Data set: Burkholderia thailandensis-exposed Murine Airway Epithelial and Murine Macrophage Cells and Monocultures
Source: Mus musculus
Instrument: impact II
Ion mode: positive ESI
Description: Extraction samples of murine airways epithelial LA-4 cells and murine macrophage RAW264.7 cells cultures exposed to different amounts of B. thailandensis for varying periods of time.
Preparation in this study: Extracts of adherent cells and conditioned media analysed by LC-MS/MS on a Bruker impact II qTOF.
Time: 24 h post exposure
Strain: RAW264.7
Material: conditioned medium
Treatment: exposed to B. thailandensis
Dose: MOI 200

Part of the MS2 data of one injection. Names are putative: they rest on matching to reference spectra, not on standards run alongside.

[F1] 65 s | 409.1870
115.0395 | 56 = C5H7O3+ / 132.0815 | 27 / 144.0667 | 78 = C6H10NO3+ / 146.0602 | 289 = C9H8NO+ / 160.0431 | 132 / 162.0766 | 147 = C6H12NO4+ / 163.1083 | 73 = C6H15N2O3+ / 188.0708 | 1000 = C11H10NO2+ / 205.0974 | 770 = C11H13N2O2+ / 227.0798 | 23 / 337.1397 | 22
-> Ion formula C22H25N4O4+; adduct and structure open. Class: Indoles and derivatives. Estimated probability 0.99.

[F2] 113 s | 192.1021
74.0601 | 338 = C3H8NO+ / 91.0545 | 1000 = C7H7+ / 192.1021 | 329 = C11H14NO2+ precursor
-> Ion formula C11H14NO2+; adduct and structure open. Class: Benzene and substituted derivatives. Estimated probability 0.99.

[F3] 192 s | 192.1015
74.0597 | 391 = C3H8NO+ / 91.0541 | 1000 = C7H7+ / 92.0575 | 88 / 192.1016 | 394 = C11H14NO2+ precursor
-> Ion formula C11H14NO2+; adduct and structure open. Estimated probability 0.99.

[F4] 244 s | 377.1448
69.0334 | 30 = C4H5O+ / 81.0332 | 17 = C5H5O+ / 99.0437 | 30 = C5H7O2+ / 172.0867 | 253 = C10H10N3+ / 198.0659 | 136 = C11H8N3O+ / 200.0814 | 84 = C11H10N3O+ / 216.0770 | 73 = C11H10N3O2+ / 243.0874 | 822 / 377.1454 | 1000 = C17H21N4O6+ precursor
-> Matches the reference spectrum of Riboflavin. Formula C17H20N4O6, ion [M+H]+, structure Cc1cc2nc3c(=O)[nH]c(=O)nc-3n(CC(O)C(O)C(O)CO)c2cc1C. Isomers are not excluded. Class: Pteridines and derivatives.

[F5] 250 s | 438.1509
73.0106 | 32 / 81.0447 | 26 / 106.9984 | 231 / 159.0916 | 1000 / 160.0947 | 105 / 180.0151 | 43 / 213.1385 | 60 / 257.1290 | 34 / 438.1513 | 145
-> No annotation.

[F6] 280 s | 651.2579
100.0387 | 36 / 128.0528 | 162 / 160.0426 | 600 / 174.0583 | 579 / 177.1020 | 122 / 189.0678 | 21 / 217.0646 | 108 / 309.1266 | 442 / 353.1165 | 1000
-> Not annotated.

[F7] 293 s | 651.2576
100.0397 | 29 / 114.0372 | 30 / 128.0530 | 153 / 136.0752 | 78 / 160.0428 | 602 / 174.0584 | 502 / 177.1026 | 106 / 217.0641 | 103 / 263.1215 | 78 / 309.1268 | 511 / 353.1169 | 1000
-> No annotation.

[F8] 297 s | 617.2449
100.0393 | 23 / 128.0527 | 122 = C6H10NS+ / 136.0756 | 49 = C8H10NO+ / 174.0582 | 435 = C7H12NO2S+ / 177.1022 | 80 = C10H13N2O+ / 263.1214 | 83 = C14H19N2OS+ / 309.1266 | 1000 / 310.1295 | 161
-> Ion formula C30H41N4O6S2+; adduct and structure open. Class: Carboxylic acids and derivatives. Estimated probability 0.96.

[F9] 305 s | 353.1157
91.0541 | 346 = C7H7+ / 100.0394 | 204 = C4H6NO2+ / 114.0371 | 288 = C5H8NS+ / 128.0528 | 859 = C6H10NS+ / 141.0698 | 237 = C11H9+ / 153.0006 | 129 = C7H5O2S+ / 160.0425 | 896 = C6H10NO2S+ / 169.0648 | 139 / 174.0583 | 633 = C7H12NO2S+ / 197.0598 | 195 / 217.0640 | 130 = C8H13N2O3S+ / 257.0962 | 162 = C11H17N2O3S+ / 261.0216 | 552 = C13H9O4S+ / 273.0914 | 385 = C11H17N2O4S+ / 274.0977 | 143 / 309.1265 | 1000 = C15H21N2O3S+ / 310.1292 | 167 / 353.1165 | 242 = C16H21N2O5S+ precursor
-> Ion C16H21N2O5S+, likely [M+H]+ of C16H20N2O5S; structure open. Class: Carboxylic acids and derivatives. Estimated probability 0.92.
Possible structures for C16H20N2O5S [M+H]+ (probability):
  Benzylpenicilloic acid, CC1(C)SC(C(NC(=O)Cc2ccccc2)C(=O)O)NC1C(=O)O, p=0.47
  CC1(C)C(C(=O)O)N2C(=O)C(NC(=O)Cc3ccccc3)C2[SH]1O, p=0.13
  CC1(C)SCC(NC(=O)OCc2ccccc2)C(=O)NC1C(=O)O, p=0.04
  none of these, p=0.36

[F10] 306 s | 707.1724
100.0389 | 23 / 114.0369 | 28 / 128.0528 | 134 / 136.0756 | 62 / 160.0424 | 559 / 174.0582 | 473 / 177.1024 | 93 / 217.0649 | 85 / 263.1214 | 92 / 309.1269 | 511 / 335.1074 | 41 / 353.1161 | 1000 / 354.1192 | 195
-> No annotation.

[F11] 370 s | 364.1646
91.0543 | 144 = C7H7+ / 129.0701 | 66 = C10H9+ / 136.0755 | 52 = C8H10NO+ / 156.0805 | 1000 = C11H10N+ / 160.0425 | 136 / 168.0805 | 246 = C12H10N+ / 183.0915 | 426 = C12H11N2+ / 194.0604 | 20 / 211.0857 | 33 / 217.0640 | 33 / 229.0970 | 857 = C13H13N2O2+ / 291.1498 | 157 = C19H19N2O+ / 364.1652 | 217 = C21H22N3O3+ precursor
-> Ion C21H22N3O3+, likely [M+H]+ of C21H21N3O3; structure open. Estimated probability 0.92.
Possible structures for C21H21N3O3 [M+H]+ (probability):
  O=C(Cc1ccccc1)NCC1NC(C(=O)O)Cc2c1[nH]c1ccccc21 (in silico), p=0.22
  none of these, p=0.78

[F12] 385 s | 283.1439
91.0543 | 93 = C7H7+ / 103.0538 | 27 / 120.0805 | 433 = C8H10N+ / 130.0654 | 26 / 133.0523 | 27 / 136.0756 | 145 = C8H10NO+ / 148.0756 | 1000 = C9H10NO+ / 283.1440 | 125 = C17H19N2O2+ precursor
-> Ion C17H19N2O2+, likely [M+H]+ of C17H18N2O2; structure open. Estimated probability 0.96.

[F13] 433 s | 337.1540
84.0442 | 384 = C4H6NO+ / 91.0541 | 1000 = C7H7+ / 99.0555 | 224 = C4H7N2O+ / 101.0705 | 32 / 136.0757 | 742 = C8H10NO+ / 172.0760 | 53 = C11H10NO+ / 190.0862 | 59 = C11H12NO2+ / 200.0705 | 57 = C12H10NO2+ / 201.1022 | 442 = C12H13N2O+ / 217.0974 | 230 = C12H13N2O2+ / 219.1127 | 180 = C12H15N2O2+ / 319.1439 | 112 = C20H19N2O2+ / 337.1541 | 34 = C20H21N2O3+ precursor
-> Ion formula C20H21N2O3+; adduct and structure open. Estimated probability 0.98.

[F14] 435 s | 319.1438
83.0603 | 890 = C4H7N2+ / 91.0542 | 317 = C7H7+ / 131.0852 | 33 / 147.0768 | 68 / 160.0970 | 78 / 201.1022 | 1000 = C12H13N2O+ / 228.1591 | 217 / 319.1428 | 110 = C20H19N2O2+ precursor
-> Ion formula C20H19N2O2+; adduct and structure open. Another ion of the same compound would help confirm this. Estimated probability 0.94.

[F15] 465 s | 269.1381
93.0695 | 47 = C7H9+ / 107.0852 | 83 = C8H11+ / 119.0852 | 38 / 123.0800 | 81 = C8H11O+ / 131.0849 | 58 = C10H11+ / 135.0801 | 66 = C9H11O+ / 145.1008 | 84 = C11H13+ / 149.0958 | 590 = C10H13O+ / 163.1110 | 74 = C11H15O+ / 191.1070 | 96 = C12H15O2+ / 209.1168 | 1000 = C12H17O3+ / 251.1285 | 260 = C14H19O4+ / 269.1379 | 97 = C14H21O5+ precursor
-> Ion formula C14H21O5+; adduct and structure open. Estimated probability 1.00.

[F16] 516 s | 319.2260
81.0696 | 191 = C6H9+ / 91.0542 | 158 = C7H7+ / 95.0850 | 67 = C7H11+ / 105.0700 | 132 = C8H9+ / 109.0646 | 74 = C7H9O+ / 121.0647 | 253 = C8H9O+ / 131.0851 | 133 = C10H11+ / 133.1005 | 75 = C10H13+ / 145.1013 | 82 = C11H13+ / 147.1161 | 41 = C11H15+ / 157.1006 | 69 = C12H13+ / 160.0966 | 46 / 171.1173 | 47 = C13H15+ / 185.1330 | 29 = C14H17+ / 191.1428 | 37 = C13H19O+ / 201.1021 | 107 / 301.2157 | 78 = C20H29O2+ / 319.2267 | 1000 = C20H31O3+ precursor
-> Ion formula C20H31O3+; adduct and structure open. Estimated probability 1.00.

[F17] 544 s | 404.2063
69.0334 | 54 = C4H5O+ / 85.0285 | 46 = C4H5O2+ / 93.0697 | 170 = C7H9+ / 105.0698 | 1000 = C8H9+ / 119.0492 | 58 = C8H7O+ / 121.0648 | 548 = C8H9O+ / 129.0547 | 63 = C6H9O3+ / 147.0653 | 62 = C6H11O4+ / 267.1236 | 109 = C14H19O5+ / 387.1808 | 157 = C22H27O6+
-> Ion formula C22H30NO6+; adduct and structure open. Estimated probability 1.00.

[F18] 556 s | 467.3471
76.0390 | 119 = C2H6NO2+ / 85.0648 | 62 / 107.0854 | 68 / 121.1015 | 77 / 135.1169 | 87 / 147.1167 | 95 = C11H15+ / 149.1323 | 87 = C11H17+ / 158.0813 | 146 = C7H12NO3+ / 161.1330 | 107 = C12H17+ / 175.1483 | 115 = C13H19+ / 177.1275 | 94 = C12H17O+ / 201.1645 | 183 = C15H21+ / 215.1794 | 118 = C16H23+ / 321.2588 | 114 = C24H33+ / 339.2688 | 204 = C24H35O+ / 414.3006 | 1000 = C26H40NO3+ / 432.3111 | 760 = C26H42NO4+ / 450.3223 | 166 = C26H44NO5+
-> [M+NH4]+ of C26H43NO5. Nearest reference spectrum Glycoursodeoxycholic acid, CC(CCC(=O)NCC(=O)O)C1CCC2C3C(O)CC4CC(O)CCC4(C)C3CCC12C; the fit is partial, so an isomer is as likely. (Lipids and lipid-like molecules > Steroids and steroid derivatives)

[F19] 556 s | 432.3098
76.0396 | 100 = C2H6NO2+ / 81.0701 | 74 = C6H9+ / 95.0856 | 77 = C7H11+ / 107.0857 | 85 = C8H11+ / 121.1013 | 94 = C9H13+ / 135.1168 | 96 = C10H15+ / 147.1173 | 124 = C11H15+ / 149.1333 | 80 = C11H17+ / 158.0819 | 101 = C7H12NO3+ / 161.1326 | 110 = C12H17+ / 175.1489 | 88 = C13H19+ / 189.1641 | 52 = C14H21+ / 201.1639 | 160 = C15H21+ / 215.1798 | 85 = C16H23+ / 321.2585 | 88 = C24H33+ / 339.2685 | 150 = C24H35O+ / 414.3002 | 1000 = C26H40NO3+ / 432.3112 | 115 = C26H42NO4+ precursor
-> Ion formula C26H42NO4+; adduct and structure open. Class: Steroids and steroid derivatives. Estimated probability 1.00.

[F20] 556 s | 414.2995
76.0391 | 119 = C2H6NO2+ / 81.0706 | 83 = C6H9+ / 95.0855 | 117 = C7H11+ / 107.0854 | 130 = C8H11+ / 121.1011 | 119 = C9H13+ / 133.1013 | 117 = C10H13+ / 147.1173 | 115 = C11H15+ / 158.0806 | 92 = C7H12NO3+ / 161.1327 | 128 = C12H17+ / 173.1319 | 44 = C13H17+ / 175.1486 | 109 = C13H19+ / 189.1634 | 67 = C14H21+ / 201.1640 | 197 = C15H21+ / 215.1790 | 139 = C16H23+ / 229.1582 | 34 = C16H21O+ / 238.1450 | 36 = C13H20NO3+ / 339.2698 | 173 = C24H35O+ / 414.3004 | 1000 = C26H40NO3+ precursor
-> Ion formula C26H40NO3+; adduct and structure open. Class: Steroids and steroid derivatives. Possibly formed in the source. Estimated probability 1.00.

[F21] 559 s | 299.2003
79.0541 | 61 = C6H7+ / 91.0539 | 92 = C7H7+ / 105.0701 | 87 = C8H9+ / 117.0701 | 92 = C9H9+ / 129.0701 | 107 = C10H9+ / 133.0655 | 90 = C9H9O+ / 145.0646 | 112 = C10H9O+ / 155.0858 | 89 = C12H11+ / 169.1014 | 127 = C13H13+ / 183.1158 | 61 = C14H15+ / 187.1116 | 81 = C13H15O+ / 201.1284 | 55 = C14H17O+ / 215.1439 | 130 = C15H19O+ / 299.2008 | 1000 = C20H27O2+ precursor
-> Ion formula C20H27O2+; adduct and structure open. Estimated probability 1.00.

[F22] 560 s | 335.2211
91.0544 | 232 = C7H7+ / 105.0699 | 342 = C8H9+ / 121.0648 | 259 = C8H9O+ / 129.0700 | 305 = C10H9+ / 131.0857 | 265 = C10H11+ / 133.0649 | 519 = C9H9O+ / 143.0855 | 399 = C11H11+ / 145.0648 | 203 = C10H9O+ / 147.0803 | 220 = C10H11O+ / 157.1012 | 214 = C12H13+ / 171.1170 | 531 = C13H15+ / 173.0962 | 249 = C12H13O+ / 189.1277 | 318 = C13H17O+ / 199.1118 | 965 / 217.1223 | 1000 / 235.1332 | 475 / 299.2003 | 648 = C20H27O2+ / 317.2111 | 771 = C20H29O3+
-> Level 3: related to the [M+H]+ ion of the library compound, CCCCC=CC=CC1=C(C=CCCCCC(=O)O)CCC1=O, with +H2O (+18.0106 Da). That gives C20H31O4+. The formula is firmer than the structure.

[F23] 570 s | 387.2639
79.0539 | 76 = C6H7+ / 91.0540 | 764 = C7H7+ / 105.0697 | 721 = C8H9+ / 109.1004 | 42 = C8H13+ / 121.0653 | 62 = C8H9O+ / 206.1903 | 65 = C14H24N+ / 234.1854 | 1000 = C15H24NO+ / 252.1958 | 331 = C15H26NO2+ / 370.2391 | 343 = C23H32NO3+ / 387.2639 | 209 = C23H35N2O3+ precursor
-> Ion formula C23H35N2O3+; adduct and structure open. Estimated probability 0.94.

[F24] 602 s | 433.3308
69.0338 | 32 / 91.0540 | 60 = C7H7+ / 107.0853 | 236 = C8H11+ / 119.0850 | 1000 = C9H11+ / 133.0651 | 230 = C9H9O+ / 135.0800 | 360 = C9H11O+ / 147.1169 | 62 = C11H15+ / 187.1462 | 38 / 255.2103 | 122 = C19H27+ / 257.2265 | 92 = C19H29+ / 397.3091 | 185 = C27H41O2+ / 415.3194 | 162 = C27H43O3+ / 433.3305 | 45 = C27H45O4+ precursor
-> Ion formula C27H45O4+; adduct and structure open. Estimated probability 0.96.

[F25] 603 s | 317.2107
91.0541 | 188 = C7H7+ / 105.0696 | 181 = C8H9+ / 117.0698 | 160 = C9H9+ / 119.0855 | 157 = C9H11+ / 129.0695 | 121 = C10H9+ / 131.0856 | 205 = C10H11+ / 133.0647 | 147 = C9H9O+ / 145.0646 | 138 = C10H9O+ / 147.0802 | 133 = C10H11O+ / 159.0806 | 142 = C11H11O+ / 169.1007 | 103 = C13H13+ / 173.0959 | 103 = C12H13O+ / 189.1273 | 107 = C13H17O+ / 191.1431 | 158 = C13H19O+ / 215.1429 | 184 = C15H19O+ / 233.1536 | 373 = C15H21O2+ / 299.2008 | 463 = C20H27O2+ / 317.2107 | 1000 = C20H29O3+ precursor
-> Ion formula C20H29O3+; adduct and structure open. Estimated probability 1.00.

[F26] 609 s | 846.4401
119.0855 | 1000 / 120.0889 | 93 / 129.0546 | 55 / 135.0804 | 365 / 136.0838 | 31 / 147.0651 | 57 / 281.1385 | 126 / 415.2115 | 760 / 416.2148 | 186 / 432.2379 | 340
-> No annotation.

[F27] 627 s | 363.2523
91.0541 | 291 = C7H7+ / 93.0698 | 195 = C7H9+ / 95.0855 | 233 = C7H11+ / 105.0696 | 298 = C8H9+ / 109.1010 | 187 = C8H13+ / 117.0697 | 200 = C9H9+ / 119.0857 | 306 = C9H11+ / 121.0647 | 200 = C8H9O+ / 133.0648 | 571 = C9H9O+ / 135.0802 | 202 = C9H11O+ / 143.0854 | 274 = C11H11+ / 145.1013 | 183 = C11H13+ / 147.0804 | 384 = C10H11O+ / 159.0802 | 251 = C11H11O+ / 227.1427 | 266 / 245.1534 | 940 = C16H21O2+ / 327.2317 | 1000 = C22H31O2+ / 345.2423 | 488 = C22H33O3+
-> Ion formula C22H35O4+; adduct and structure open. Estimated probability 1.00.

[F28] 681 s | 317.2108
81.0699 | 132 = C6H9+ / 91.0543 | 219 = C7H7+ / 105.0698 | 214 = C8H9+ / 117.0701 | 193 = C9H9+ / 121.0648 | 132 = C8H9O+ / 129.0699 | 185 = C10H9+ / 131.0857 | 194 = C10H11+ / 133.0649 | 294 = C9H9O+ / 145.0650 | 204 = C10H9O+ / 147.0806 | 173 = C10H11O+ / 155.0855 | 136 = C12H11+ / 159.0806 | 162 = C11H11O+ / 169.1015 | 150 = C13H13+ / 189.1275 | 200 = C13H17O+ / 215.1431 | 171 = C15H19O+ / 281.1899 | 173 = C20H25O+ / 299.2003 | 687 = C20H27O2+ / 317.2109 | 1000 = C20H29O3+ precursor
-> Ion formula C20H29O3+; adduct and structure open. Estimated probability 1.00.
Possible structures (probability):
  15-deoxy-PGJ2, CCCCCC=CC=C1C(=O)C=CC1CC=CCCCC(=O)O as [M+H]+, p=0.30
  Prostaglandin J2, CCCCCC(O)C=CC1C(=O)C=CC1CC=CCCCC(=O)O as [M+H-H2O]+, p=0.09
  15-deoxy-Delta(12,14)-prostaglandin A2, CCCCCC=CC=C1C=CC(=O)C1CC=CCCCC(=O)O as [M+H]+, p=0.05
  none of these, p=0.56

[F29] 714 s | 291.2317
67.0545 | 64 = C5H7+ / 79.0542 | 643 = C6H7+ / 81.0697 | 319 = C6H9+ / 91.0543 | 641 = C7H7+ / 93.0699 | 1000 = C7H9+ / 95.0855 | 294 = C7H11+ / 107.0853 | 556 = C8H11+ / 109.1016 | 119 = C8H13+ / 121.1015 | 280 = C9H13+ / 129.0701 | 62 = C10H9+ / 133.1020 | 110 = C10H13+ / 143.0858 | 48 = C11H11+ / 147.1168 | 118 = C11H15+ / 163.1482 | 180 = C12H19+ / 175.1479 | 74 = C13H19+ / 207.1389 | 110 = C13H19O2+ / 221.1538 | 180 = C14H21O2+ / 291.2320 | 964 = C19H31O2+ precursor
-> Ion formula C19H31O2+; adduct and structure open. Estimated probability 1.00.
